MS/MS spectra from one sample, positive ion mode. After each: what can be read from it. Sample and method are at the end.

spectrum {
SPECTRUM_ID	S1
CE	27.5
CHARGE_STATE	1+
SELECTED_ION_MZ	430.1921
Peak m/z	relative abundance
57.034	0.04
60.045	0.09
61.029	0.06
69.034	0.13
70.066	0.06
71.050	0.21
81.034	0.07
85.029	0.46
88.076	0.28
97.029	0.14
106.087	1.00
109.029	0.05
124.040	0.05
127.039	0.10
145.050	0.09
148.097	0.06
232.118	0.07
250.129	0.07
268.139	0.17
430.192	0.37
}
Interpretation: Composition C16H32NO12+; not identified further. (p = 0.99).
Peak assignments: m/z 57.034 C3H5O+; m/z 60.045 C2H6NO+; m/z 61.029 C2H5O2+; m/z 69.034 C4H5O+; m/z 70.066 C4H8N+; m/z 71.050 C4H7O+; m/z 81.034 C5H5O+; m/z 85.029 C4H5O2+; m/z 88.076 C4H10NO+; m/z 97.029 C5H5O2+; m/z 106.087 C4H12NO2+; m/z 109.029 C6H5O2+; m/z 124.040 C6H6NO2+; m/z 127.039 C6H7O3+; m/z 145.050 C6H9O4+; m/z 148.097 C6H14NO3+; m/z 232.118 C10H18NO5+; m/z 250.129 C10H20NO6+; m/z 268.139 C10H22NO7+; m/z 430.192 C16H32NO12+ precursor

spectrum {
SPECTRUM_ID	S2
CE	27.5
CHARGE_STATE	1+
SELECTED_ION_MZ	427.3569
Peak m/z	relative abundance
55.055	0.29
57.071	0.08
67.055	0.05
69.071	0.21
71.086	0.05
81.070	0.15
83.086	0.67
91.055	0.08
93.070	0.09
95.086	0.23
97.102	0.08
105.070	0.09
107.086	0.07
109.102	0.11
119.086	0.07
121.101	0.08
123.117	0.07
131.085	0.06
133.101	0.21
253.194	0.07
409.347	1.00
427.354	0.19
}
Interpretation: Composition C29H47O2+; not identified further. Class: Steroids and steroid derivatives. (p = 1.00).
Peak assignments: m/z 55.055 C4H7+; m/z 57.071 C4H9+; m/z 67.055 C5H7+; m/z 69.071 C5H9+; m/z 71.086 C5H11+; m/z 81.070 C6H9+; m/z 83.086 C6H11+; m/z 91.055 C7H7+; m/z 93.070 C7H9+; m/z 95.086 C7H11+; m/z 97.102 C7H13+; m/z 105.070 C8H9+; m/z 107.086 C8H11+; m/z 109.102 C8H13+; m/z 119.086 C9H11+; m/z 121.101 C9H13+; m/z 123.117 C9H15+; m/z 131.085 C10H11+; m/z 133.101 C10H13+; m/z 409.347 C29H45O+; m/z 427.354 C29H47O2+ precursor

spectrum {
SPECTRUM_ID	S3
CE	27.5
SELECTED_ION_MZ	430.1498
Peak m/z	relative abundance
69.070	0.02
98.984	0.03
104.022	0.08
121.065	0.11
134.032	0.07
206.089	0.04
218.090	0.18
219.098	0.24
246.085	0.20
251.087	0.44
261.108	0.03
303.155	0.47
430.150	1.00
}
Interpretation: No annotation.

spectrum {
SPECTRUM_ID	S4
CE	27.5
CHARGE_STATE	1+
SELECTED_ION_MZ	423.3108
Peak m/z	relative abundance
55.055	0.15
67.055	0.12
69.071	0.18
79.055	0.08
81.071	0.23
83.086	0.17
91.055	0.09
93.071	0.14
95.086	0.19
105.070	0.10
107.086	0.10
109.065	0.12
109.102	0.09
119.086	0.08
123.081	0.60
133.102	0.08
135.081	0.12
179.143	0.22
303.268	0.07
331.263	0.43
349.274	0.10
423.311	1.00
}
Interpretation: C25H43O5+; most likely C25H42O5 as [M+H]+. No structure assigned. (p = 0.82).
Peak assignments: m/z 55.055 C4H7+; m/z 67.055 C5H7+; m/z 69.071 C5H9+; m/z 79.055 C6H7+; m/z 81.071 C6H9+; m/z 83.086 C6H11+; m/z 91.055 C7H7+; m/z 93.071 C7H9+; m/z 95.086 C7H11+; m/z 105.070 C8H9+; m/z 107.086 C8H11+; m/z 109.065 C7H9O+; m/z 109.102 C8H13+; m/z 119.086 C9H11+; m/z 123.081 C8H11O+; m/z 133.102 C10H13+; m/z 135.081 C9H11O+; m/z 179.143 C12H19O+; m/z 303.268 C21H35O+; m/z 331.263 C22H35O2+; m/z 349.274 C22H37O3+; m/z 423.311 C25H43O5+ precursor
Chance of each structure for C25H42O5 [M+H]+: CCCCCc1oc(C=CCCCCCCCCC(=O)OCC(O)CO)c(C)c1C (in silico) 0.16; not listed 0.84

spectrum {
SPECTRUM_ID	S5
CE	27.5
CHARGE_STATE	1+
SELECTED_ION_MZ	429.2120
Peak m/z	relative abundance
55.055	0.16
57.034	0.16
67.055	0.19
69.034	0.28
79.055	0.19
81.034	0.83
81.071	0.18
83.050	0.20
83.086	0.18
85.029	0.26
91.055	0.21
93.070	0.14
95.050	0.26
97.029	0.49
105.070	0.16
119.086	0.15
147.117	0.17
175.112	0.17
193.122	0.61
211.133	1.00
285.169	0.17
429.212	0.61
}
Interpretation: Composition C21H33O9+; not identified further. (p = 0.99).
Peak assignments: m/z 55.055 C4H7+; m/z 57.034 C3H5O+; m/z 67.055 C5H7+; m/z 69.034 C4H5O+; m/z 79.055 C6H7+; m/z 81.034 C5H5O+; m/z 81.071 C6H9+; m/z 83.050 C5H7O+; m/z 83.086 C6H11+; m/z 85.029 C4H5O2+; m/z 91.055 C7H7+; m/z 93.070 C7H9+; m/z 95.050 C6H7O+; m/z 97.029 C5H5O2+; m/z 105.070 C8H9+; m/z 119.086 C9H11+; m/z 147.117 C11H15+; m/z 175.112 C12H15O+; m/z 193.122 C12H17O2+; m/z 211.133 C12H19O3+; m/z 429.212 C21H33O9+ precursor

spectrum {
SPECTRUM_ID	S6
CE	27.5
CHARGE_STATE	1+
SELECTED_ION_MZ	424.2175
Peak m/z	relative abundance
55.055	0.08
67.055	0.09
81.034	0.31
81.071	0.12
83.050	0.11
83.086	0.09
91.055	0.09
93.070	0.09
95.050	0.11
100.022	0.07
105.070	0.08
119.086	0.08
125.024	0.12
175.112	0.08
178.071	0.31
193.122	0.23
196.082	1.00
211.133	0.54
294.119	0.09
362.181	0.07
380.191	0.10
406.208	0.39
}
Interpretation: Tentative composition C18H34NO10+. (p = 0.86).
Peak assignments: m/z 55.055 C4H7+; m/z 67.055 C5H7+; m/z 81.034 C5H5O+; m/z 81.071 C6H9+; m/z 83.050 C5H7O+; m/z 83.086 C6H11+; m/z 91.055 C7H7+; m/z 93.070 C7H9+; m/z 95.050 C6H7O+; m/z 105.070 C8H9+; m/z 119.086 C9H11+; m/z 125.024 C6H5O3+; m/z 175.112 C12H15O+; m/z 178.071 C6H12NO5+; m/z 193.122 C12H17O2+; m/z 196.082 C6H14NO6+; m/z 211.133 C12H19O3+; m/z 294.119 C11H20NO8+; m/z 406.208 C18H32NO9+

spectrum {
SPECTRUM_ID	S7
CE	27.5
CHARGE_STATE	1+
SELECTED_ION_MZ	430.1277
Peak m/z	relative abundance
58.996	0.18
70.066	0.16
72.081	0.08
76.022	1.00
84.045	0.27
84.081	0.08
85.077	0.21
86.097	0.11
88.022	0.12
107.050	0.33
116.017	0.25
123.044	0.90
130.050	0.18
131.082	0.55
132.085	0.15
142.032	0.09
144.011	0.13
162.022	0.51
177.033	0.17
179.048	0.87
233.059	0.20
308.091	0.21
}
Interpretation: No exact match. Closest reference: S-(4-Hydroxybenzyl)glutathione, NC(CCC(=O)NC(CSCc1ccc(O)cc1)C(=O)NCC(=O)O)C(=O)O ([M+H]+ 414.1329), shifted by +15.9949 (+O). So [M+H]+ of C17H23N3O8S. The scaffold is a hypothesis.
Peak assignments: m/z 58.996 C2H3S+; m/z 76.022 C2H6NS+; m/z 84.045 C4H6NO+; m/z 88.022 C3H6NS+; m/z 107.050 C7H7O+; m/z 116.017 C4H6NOS+; m/z 123.044 C7H7O2+; m/z 130.050 C5H8NO3+; m/z 142.032 C6H8NOS+; m/z 144.011 C5H6NO2S+; m/z 162.022 C5H8NO3S+; m/z 179.048 C5H11N2O3S+; m/z 308.091 C10H18N3O6S+

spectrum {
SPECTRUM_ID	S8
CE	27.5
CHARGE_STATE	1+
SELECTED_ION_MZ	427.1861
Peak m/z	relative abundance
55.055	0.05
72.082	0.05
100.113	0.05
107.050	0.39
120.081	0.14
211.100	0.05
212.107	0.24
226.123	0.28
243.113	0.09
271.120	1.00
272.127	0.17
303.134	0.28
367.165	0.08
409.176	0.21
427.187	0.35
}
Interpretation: Tentative composition C23H27N2O6+. (p = 0.68).
Peak assignments: m/z 55.055 C4H7+; m/z 72.082 C4H10N+; m/z 100.113 C6H14N+; m/z 107.050 C7H7O+; m/z 120.081 C8H10N+; m/z 212.107 C14H14NO+; m/z 226.123 C15H16NO+; m/z 243.113 C14H15N2O2+; m/z 271.120 C16H17NO3+•; m/z 272.127 C13H20O6+•; m/z 367.165 C21H23N2O4+; m/z 409.176 C23H25N2O5+; m/z 427.187 C23H27N2O6+ precursor

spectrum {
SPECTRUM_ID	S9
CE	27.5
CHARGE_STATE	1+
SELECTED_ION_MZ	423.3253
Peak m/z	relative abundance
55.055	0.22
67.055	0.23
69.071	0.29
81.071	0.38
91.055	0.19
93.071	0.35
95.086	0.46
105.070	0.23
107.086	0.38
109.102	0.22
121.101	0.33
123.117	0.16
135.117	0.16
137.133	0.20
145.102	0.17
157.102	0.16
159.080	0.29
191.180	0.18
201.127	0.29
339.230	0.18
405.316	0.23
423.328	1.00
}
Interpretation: Composition C29H43O2+; not identified further. (p = 1.00).
Peak assignments: m/z 55.055 C4H7+; m/z 67.055 C5H7+; m/z 69.071 C5H9+; m/z 81.071 C6H9+; m/z 91.055 C7H7+; m/z 93.071 C7H9+; m/z 95.086 C7H11+; m/z 105.070 C8H9+; m/z 107.086 C8H11+; m/z 109.102 C8H13+; m/z 121.101 C9H13+; m/z 123.117 C9H15+; m/z 135.117 C10H15+; m/z 137.133 C10H17+; m/z 145.102 C11H13+; m/z 157.102 C12H13+; m/z 159.080 C11H11O+; m/z 191.180 C14H23+; m/z 201.127 C14H17O+; m/z 405.316 C29H41O+; m/z 423.328 C29H43O2+ precursor

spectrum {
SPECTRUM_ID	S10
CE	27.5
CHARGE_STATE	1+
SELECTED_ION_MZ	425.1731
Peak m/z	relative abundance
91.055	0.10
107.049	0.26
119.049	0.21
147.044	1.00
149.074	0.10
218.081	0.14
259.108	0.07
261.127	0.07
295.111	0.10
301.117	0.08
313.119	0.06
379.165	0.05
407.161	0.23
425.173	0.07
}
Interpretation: C20H29N2O6S+; most likely C20H28N2O6S as [M+H]+. No structure assigned. (p = 0.94).
Peak assignments: m/z 91.055 C7H7+; m/z 107.049 C7H7O+; m/z 119.049 C8H7O+; m/z 147.044 C9H7O2+; m/z 149.074 C5H13N2OS+; m/z 218.081 C12H12NO3+; m/z 259.108 C14H15N2O3+; m/z 261.127 C11H21N2O3S+; m/z 313.119 C17H17N2O4+; m/z 425.173 C20H29N2O6S+ precursor
Chance of each structure for C20H28N2O6S [M+H]+: CC(C)(CO)C(O)C(=O)NCCC(=O)NCCSC(=O)C=Cc1ccc(O)cc1 (in silico) 0.17; not listed 0.83

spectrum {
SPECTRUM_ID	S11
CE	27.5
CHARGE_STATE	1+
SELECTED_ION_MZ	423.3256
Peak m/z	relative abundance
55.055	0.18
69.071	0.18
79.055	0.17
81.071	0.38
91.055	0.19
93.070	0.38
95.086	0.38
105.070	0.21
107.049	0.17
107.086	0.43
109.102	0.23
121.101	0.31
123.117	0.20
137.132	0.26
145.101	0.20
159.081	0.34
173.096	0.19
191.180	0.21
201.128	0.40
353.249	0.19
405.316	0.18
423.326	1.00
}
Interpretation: Composition C29H43O2+; not identified further. (p = 1.00).
Peak assignments: m/z 55.055 C4H7+; m/z 69.071 C5H9+; m/z 79.055 C6H7+; m/z 81.071 C6H9+; m/z 91.055 C7H7+; m/z 93.070 C7H9+; m/z 95.086 C7H11+; m/z 105.070 C8H9+; m/z 107.049 C7H7O+; m/z 107.086 C8H11+; m/z 109.102 C8H13+; m/z 121.101 C9H13+; m/z 123.117 C9H15+; m/z 137.132 C10H17+; m/z 145.101 C11H13+; m/z 159.081 C11H11O+; m/z 173.096 C12H13O+; m/z 191.180 C14H23+; m/z 201.128 C14H17O+; m/z 353.249 C24H33O2+; m/z 405.316 C29H41O+; m/z 423.326 C29H43O2+ precursor

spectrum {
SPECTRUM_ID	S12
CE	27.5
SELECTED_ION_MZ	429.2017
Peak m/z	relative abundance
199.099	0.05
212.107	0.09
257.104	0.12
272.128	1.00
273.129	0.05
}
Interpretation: No confident match or formula.

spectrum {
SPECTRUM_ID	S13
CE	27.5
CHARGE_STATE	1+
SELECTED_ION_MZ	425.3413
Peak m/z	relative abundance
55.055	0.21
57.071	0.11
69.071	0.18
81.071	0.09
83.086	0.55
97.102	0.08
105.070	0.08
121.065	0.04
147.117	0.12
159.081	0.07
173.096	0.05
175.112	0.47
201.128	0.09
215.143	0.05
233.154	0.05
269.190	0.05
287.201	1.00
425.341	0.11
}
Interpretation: C29H45O2+; most likely C29H44O2 as [M+H]+. No structure assigned. Class: Steroids and steroid derivatives. (p = 0.84).
Peak assignments: m/z 55.055 C4H7+; m/z 57.071 C4H9+; m/z 69.071 C5H9+; m/z 81.071 C6H9+; m/z 83.086 C6H11+; m/z 97.102 C7H13+; m/z 105.070 C8H9+; m/z 121.065 C8H9O+; m/z 147.117 C11H15+; m/z 159.081 C11H11O+; m/z 173.096 C12H13O+; m/z 175.112 C12H15O+; m/z 201.128 C14H17O+; m/z 215.143 C15H19O+; m/z 233.154 C15H21O2+; m/z 269.190 C19H25O+; m/z 287.201 C19H27O2+; m/z 425.341 C29H45O2+ precursor
Chance of each structure for C29H44O2 [M+H]+: CCC(C=CC(C)C1CCC2C3=C(CCC21C)C1(C)CCC(O)CC1=CC3=O)C(C)C 0.25; not listed 0.75

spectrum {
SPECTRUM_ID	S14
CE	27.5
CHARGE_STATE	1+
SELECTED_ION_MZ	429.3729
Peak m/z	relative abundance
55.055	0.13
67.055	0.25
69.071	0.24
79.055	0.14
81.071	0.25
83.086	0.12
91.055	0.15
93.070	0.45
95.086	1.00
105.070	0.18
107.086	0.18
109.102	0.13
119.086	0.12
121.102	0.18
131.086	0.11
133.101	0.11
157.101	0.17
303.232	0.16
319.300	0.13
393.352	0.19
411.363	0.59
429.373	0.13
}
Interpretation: C29H49O2+; most likely C29H48O2 as [M+H]+. No structure assigned. Class: Steroids and steroid derivatives. (p = 0.93).
Peak assignments: m/z 55.055 C4H7+; m/z 67.055 C5H7+; m/z 69.071 C5H9+; m/z 79.055 C6H7+; m/z 81.071 C6H9+; m/z 83.086 C6H11+; m/z 91.055 C7H7+; m/z 93.070 C7H9+; m/z 95.086 C7H11+; m/z 105.070 C8H9+; m/z 107.086 C8H11+; m/z 109.102 C8H13+; m/z 119.086 C9H11+; m/z 121.102 C9H13+; m/z 131.086 C10H11+; m/z 133.101 C10H13+; m/z 157.101 C12H13+; m/z 319.300 C22H39O+; m/z 393.352 C29H45+; m/z 411.363 C29H47O+; m/z 429.373 C29H49O2+ precursor
Chance of each structure for C29H48O2 [M+H]+: CCC(CCC(C)C1CCC2C3C(=O)C=C4CC(O)CCC4(C)C3CCC12C)C(C)C 0.46; Stigmastane-3,6-dione, CCC(CCC(C)C1CCC2C3CC(=O)C4CC(=O)CCC4(C)C3CCC12C)C(C)C 0.08; CCC(CCC(C)C1CCC2C3C(C=O)=C4CC(O)CCC4(C)C3CCC12C)C(C)C 0.04; CCC(CCC(C)C1CCC2C3C(=O)C(=O)C4CCCCC4(C)C3CCC12C)C(C)C 0.03; not listed 0.39

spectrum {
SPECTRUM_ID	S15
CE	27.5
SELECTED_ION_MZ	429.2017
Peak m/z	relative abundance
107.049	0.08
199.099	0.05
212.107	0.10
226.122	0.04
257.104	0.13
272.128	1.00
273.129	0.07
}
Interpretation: No confident match or formula.

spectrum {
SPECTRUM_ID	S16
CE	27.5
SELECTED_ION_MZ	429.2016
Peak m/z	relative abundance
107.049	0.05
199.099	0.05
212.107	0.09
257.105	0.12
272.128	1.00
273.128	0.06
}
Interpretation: Unassigned.

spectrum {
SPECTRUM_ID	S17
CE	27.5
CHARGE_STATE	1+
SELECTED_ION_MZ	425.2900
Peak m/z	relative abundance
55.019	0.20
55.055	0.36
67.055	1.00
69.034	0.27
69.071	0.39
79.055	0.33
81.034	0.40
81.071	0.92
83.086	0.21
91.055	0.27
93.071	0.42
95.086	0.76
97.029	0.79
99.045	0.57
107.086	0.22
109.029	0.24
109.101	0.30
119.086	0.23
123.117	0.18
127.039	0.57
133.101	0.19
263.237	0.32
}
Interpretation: Composition C24H41O6+; not identified further. (p = 1.00).
Peak assignments: m/z 55.019 C3H3O+; m/z 55.055 C4H7+; m/z 67.055 C5H7+; m/z 69.034 C4H5O+; m/z 69.071 C5H9+; m/z 79.055 C6H7+; m/z 81.034 C5H5O+; m/z 81.071 C6H9+; m/z 83.086 C6H11+; m/z 91.055 C7H7+; m/z 93.071 C7H9+; m/z 95.086 C7H11+; m/z 97.029 C5H5O2+; m/z 99.045 C5H7O2+; m/z 107.086 C8H11+; m/z 109.029 C6H5O2+; m/z 109.101 C8H13+; m/z 119.086 C9H11+; m/z 123.117 C9H15+; m/z 127.039 C6H7O3+; m/z 133.101 C10H13+; m/z 263.237 C18H31O+

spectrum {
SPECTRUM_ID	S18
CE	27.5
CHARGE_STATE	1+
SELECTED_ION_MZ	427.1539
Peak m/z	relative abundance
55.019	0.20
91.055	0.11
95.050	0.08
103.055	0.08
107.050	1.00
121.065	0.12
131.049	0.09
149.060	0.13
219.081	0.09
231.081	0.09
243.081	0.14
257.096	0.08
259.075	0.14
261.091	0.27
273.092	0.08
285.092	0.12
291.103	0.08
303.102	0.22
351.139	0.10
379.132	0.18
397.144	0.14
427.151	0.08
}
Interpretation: Tentative composition C27H23O5+. (p = 0.61).
Peak assignments: m/z 55.019 C3H3O+; m/z 91.055 C7H7+; m/z 95.050 C6H7O+; m/z 103.055 C8H7+; m/z 107.050 C7H7O+; m/z 121.065 C8H9O+; m/z 131.049 C9H7O+; m/z 149.060 C9H9O2+; m/z 219.081 C16H11O+; m/z 231.081 C17H11O+; m/z 243.081 C18H11O+; m/z 257.096 C19H13O+; m/z 259.075 C18H11O2+; m/z 261.091 C18H13O2+; m/z 273.092 C19H13O2+; m/z 285.092 C20H13O2+; m/z 291.103 C19H15O3+; m/z 303.102 C20H15O3+; m/z 351.139 C25H19O2+; m/z 397.144 C26H21O4+; m/z 427.151 C27H23O5+ precursor

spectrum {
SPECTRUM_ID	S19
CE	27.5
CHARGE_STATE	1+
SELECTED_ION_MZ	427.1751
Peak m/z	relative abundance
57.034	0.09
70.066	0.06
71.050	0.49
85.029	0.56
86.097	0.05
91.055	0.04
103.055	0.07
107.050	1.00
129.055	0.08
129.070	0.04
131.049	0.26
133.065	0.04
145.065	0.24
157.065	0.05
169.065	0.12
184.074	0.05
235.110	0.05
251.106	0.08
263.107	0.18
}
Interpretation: Composition C24H27O7+; not identified further. (p = 0.93).
Peak assignments: m/z 57.034 C3H5O+; m/z 71.050 C4H7O+; m/z 85.029 C4H5O2+; m/z 91.055 C7H7+; m/z 103.055 C8H7+; m/z 107.050 C7H7O+; m/z 129.055 C6H9O3+; m/z 129.070 C10H9+; m/z 131.049 C9H7O+; m/z 133.065 C9H9O+; m/z 145.065 C10H9O+; m/z 157.065 C11H9O+; m/z 169.065 C12H9O+; m/z 263.107 C18H15O2+
Chance of each structure for C24H28O8 [M+H-H2O]+: CC1OC(Oc2ccc(C3Oc4ccc(C=CCO)cc4C3CO)cc2)C(O)C(O)C1O (in silico) 0.18; not listed 0.82

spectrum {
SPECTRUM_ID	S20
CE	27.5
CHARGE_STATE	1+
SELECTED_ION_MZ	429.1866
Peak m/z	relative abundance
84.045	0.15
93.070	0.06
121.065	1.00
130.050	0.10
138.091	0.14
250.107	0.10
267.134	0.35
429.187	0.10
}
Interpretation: C19H29N2O9+; most likely C19H28N2O9 as [M+H]+. No structure assigned. (p = 0.99).
Peak assignments: m/z 84.045 C4H6NO+; m/z 93.070 C7H9+; m/z 121.065 C8H9O+; m/z 130.050 C5H8NO3+; m/z 138.091 C8H12NO+; m/z 250.107 C13H16NO4+; m/z 267.134 C13H19N2O4+; m/z 429.187 C19H29N2O9+ precursor
Chance of each structure for C19H28N2O9 [M+H]+: NC(CCC(=O)NCCc1ccc(OC2OC(CO)C(O)C(O)C2O)cc1)C(=O)O (in silico) 0.18; NC(=O)CCC(NCCc1ccc(OC2OC(CO)C(O)C(O)C2O)cc1)C(=O)O (in silico) 0.04; not listed 0.78

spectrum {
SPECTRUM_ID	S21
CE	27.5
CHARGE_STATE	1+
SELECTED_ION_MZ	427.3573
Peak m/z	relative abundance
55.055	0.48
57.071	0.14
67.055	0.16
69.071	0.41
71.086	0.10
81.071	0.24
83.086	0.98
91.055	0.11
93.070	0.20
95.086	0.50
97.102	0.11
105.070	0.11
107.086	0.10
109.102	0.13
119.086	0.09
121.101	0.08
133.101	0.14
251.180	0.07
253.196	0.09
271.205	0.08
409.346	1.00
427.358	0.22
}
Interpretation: Composition C29H47O2+; not identified further. (p = 1.00).
Peak assignments: m/z 55.055 C4H7+; m/z 57.071 C4H9+; m/z 67.055 C5H7+; m/z 69.071 C5H9+; m/z 71.086 C5H11+; m/z 81.071 C6H9+; m/z 83.086 C6H11+; m/z 91.055 C7H7+; m/z 93.070 C7H9+; m/z 95.086 C7H11+; m/z 97.102 C7H13+; m/z 105.070 C8H9+; m/z 107.086 C8H11+; m/z 109.102 C8H13+; m/z 119.086 C9H11+; m/z 121.101 C9H13+; m/z 133.101 C10H13+; m/z 253.196 C19H25+; m/z 409.346 C29H45O+; m/z 427.358 C29H47O2+ precursor

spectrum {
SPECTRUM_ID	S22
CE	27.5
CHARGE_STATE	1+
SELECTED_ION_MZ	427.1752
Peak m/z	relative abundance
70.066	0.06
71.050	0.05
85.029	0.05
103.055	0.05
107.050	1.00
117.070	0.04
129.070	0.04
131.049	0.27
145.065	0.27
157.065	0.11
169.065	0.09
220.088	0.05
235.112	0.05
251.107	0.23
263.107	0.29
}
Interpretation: Composition C24H27O7+; not identified further. (p = 0.93).
Peak assignments: m/z 71.050 C4H7O+; m/z 85.029 C4H5O2+; m/z 103.055 C8H7+; m/z 107.050 C7H7O+; m/z 117.070 C9H9+; m/z 129.070 C10H9+; m/z 131.049 C9H7O+; m/z 145.065 C10H9O+; m/z 157.065 C11H9O+; m/z 169.065 C12H9O+; m/z 235.112 C17H15O+; m/z 251.107 C17H15O2+; m/z 263.107 C18H15O2+
Chance of each structure for C24H28O8 [M+H-H2O]+: CC1OC(Oc2ccc(C3Oc4ccc(C=CCO)cc4C3CO)cc2)C(O)C(O)C1O (in silico) 0.18; not listed 0.82

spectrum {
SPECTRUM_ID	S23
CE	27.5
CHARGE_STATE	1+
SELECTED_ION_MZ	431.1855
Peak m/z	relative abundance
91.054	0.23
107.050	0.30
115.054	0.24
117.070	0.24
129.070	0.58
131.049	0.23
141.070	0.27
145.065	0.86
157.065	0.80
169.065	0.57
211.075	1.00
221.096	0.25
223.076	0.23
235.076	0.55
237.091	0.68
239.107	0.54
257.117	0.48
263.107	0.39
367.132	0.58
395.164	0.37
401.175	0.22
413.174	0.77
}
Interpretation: Tentative composition C27H27O5+. (p = 0.76).
Peak assignments: m/z 91.054 C7H7+; m/z 107.050 C7H7O+; m/z 115.054 C9H7+; m/z 117.070 C9H9+; m/z 129.070 C10H9+; m/z 131.049 C9H7O+; m/z 141.070 C11H9+; m/z 145.065 C10H9O+; m/z 157.065 C11H9O+; m/z 169.065 C12H9O+; m/z 211.075 C14H11O2+; m/z 221.096 C16H13O+; m/z 223.076 C15H11O2+; m/z 235.076 C16H11O2+; m/z 237.091 C16H13O2+; m/z 239.107 C16H15O2+; m/z 257.117 C16H17O3+; m/z 263.107 C18H15O2+; m/z 401.175 C26H25O4+

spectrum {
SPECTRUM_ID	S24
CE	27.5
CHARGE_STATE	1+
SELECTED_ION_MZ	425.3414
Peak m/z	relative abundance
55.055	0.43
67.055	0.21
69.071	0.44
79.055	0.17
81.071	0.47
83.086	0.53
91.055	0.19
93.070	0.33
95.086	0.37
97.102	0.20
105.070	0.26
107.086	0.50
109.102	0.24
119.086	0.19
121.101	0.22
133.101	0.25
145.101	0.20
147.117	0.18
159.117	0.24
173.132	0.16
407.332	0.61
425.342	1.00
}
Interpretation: Composition C29H45O2+; not identified further. Class: Steroids and steroid derivatives. (p = 0.99).
Peak assignments: m/z 55.055 C4H7+; m/z 67.055 C5H7+; m/z 69.071 C5H9+; m/z 79.055 C6H7+; m/z 81.071 C6H9+; m/z 83.086 C6H11+; m/z 91.055 C7H7+; m/z 93.070 C7H9+; m/z 95.086 C7H11+; m/z 97.102 C7H13+; m/z 105.070 C8H9+; m/z 107.086 C8H11+; m/z 109.102 C8H13+; m/z 119.086 C9H11+; m/z 121.101 C9H13+; m/z 133.101 C10H13+; m/z 145.101 C11H13+; m/z 147.117 C11H15+; m/z 159.117 C12H15+; m/z 173.132 C13H17+; m/z 407.332 C29H43O+; m/z 425.342 C29H45O2+ precursor

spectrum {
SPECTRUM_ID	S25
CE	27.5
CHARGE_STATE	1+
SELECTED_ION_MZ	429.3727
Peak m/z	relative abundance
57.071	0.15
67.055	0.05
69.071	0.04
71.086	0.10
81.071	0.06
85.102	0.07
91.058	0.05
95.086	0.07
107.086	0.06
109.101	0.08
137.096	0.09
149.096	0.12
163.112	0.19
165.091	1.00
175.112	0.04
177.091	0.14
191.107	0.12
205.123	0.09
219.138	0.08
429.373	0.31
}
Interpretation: Composition C29H49O2+; not identified further. Class: Prenol lipids. (p = 0.98).
Peak assignments: m/z 57.071 C4H9+; m/z 67.055 C5H7+; m/z 69.071 C5H9+; m/z 71.086 C5H11+; m/z 81.071 C6H9+; m/z 85.102 C6H13+; m/z 95.086 C7H11+; m/z 107.086 C8H11+; m/z 109.101 C8H13+; m/z 137.096 C9H13O+; m/z 149.096 C10H13O+; m/z 163.112 C11H15O+; m/z 165.091 C10H13O2+; m/z 175.112 C12H15O+; m/z 177.091 C11H13O2+; m/z 191.107 C12H15O2+; m/z 205.123 C13H17O2+; m/z 219.138 C14H19O2+; m/z 429.373 C29H49O2+ precursor
Chance of each structure for C29H48O2 [M+H]+: Cc1c(C)c2c(c(C)c1O)CCC(C)(C=CCC(C)CCCC(C)CCCC(C)C)O2 0.26; not listed 0.74

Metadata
Organism listed for the study: Cucurbita moschata
MS platform: Q Exactive
Study: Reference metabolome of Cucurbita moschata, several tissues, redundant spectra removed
